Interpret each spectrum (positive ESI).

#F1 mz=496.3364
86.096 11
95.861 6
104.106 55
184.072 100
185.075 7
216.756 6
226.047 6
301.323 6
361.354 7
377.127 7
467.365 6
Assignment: Level 3: LPC 16:0 | C24H50NO7P | [M+H]+. Retention 952 s.
Fragment ions: m/z 86.096 C5H12N+; m/z 104.106 C5H14NO+; m/z 184.072 C5H15NO4P+; m/z 226.047 C6H13NO6P+

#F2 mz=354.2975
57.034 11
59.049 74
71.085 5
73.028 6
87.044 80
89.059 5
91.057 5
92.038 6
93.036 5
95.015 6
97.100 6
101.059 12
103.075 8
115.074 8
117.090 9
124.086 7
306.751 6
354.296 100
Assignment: The ion is C21H40NO3+. (p = 0.98). Retention 954 s.
Fragment ions: m/z 57.034 C3H5O+; m/z 59.049 C3H7O+; m/z 71.085 C5H11+; m/z 73.028 C3H5O2+; m/z 87.044 C4H7O2+; m/z 97.100 C7H13+; m/z 101.059 C5H9O2+; m/z 103.075 C5H11O2+; m/z 115.074 C6H11O2+; m/z 117.090 C6H13O2+; m/z 354.296 C21H40NO3+ precursor

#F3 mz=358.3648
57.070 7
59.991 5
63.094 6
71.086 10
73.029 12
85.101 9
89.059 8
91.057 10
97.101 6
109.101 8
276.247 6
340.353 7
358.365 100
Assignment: The ion is C22H48NO2+. (p = 0.92). Retention 965 s.
Possible structures for C22H44O2 [M+NH4]+ (probability): Butyl stearate, CCCCCCCCCCCCCCCCCC(=O)OCCCC 29%; behenic-acid, CCCCCCCCCCCCCCCCCCCCCC(=O)O 14%; not listed 57%
Fragment ions: m/z 57.070 C4H9+; m/z 71.086 C5H11+; m/z 73.029 C3H5O2+; m/z 85.101 C6H13+; m/z 97.101 C7H13+; m/z 109.101 C8H13+; m/z 358.365 C22H48NO2+ precursor

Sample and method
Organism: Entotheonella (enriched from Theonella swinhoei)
MS platform: Q Exactive
Preparation in this study: Whole sponge extracts and extracts of Entotheonella-enriched cell fractions from differential centrifugation; UPLC-MS/MS or nanoLC-MS/MS on a Q Exactive.
Study: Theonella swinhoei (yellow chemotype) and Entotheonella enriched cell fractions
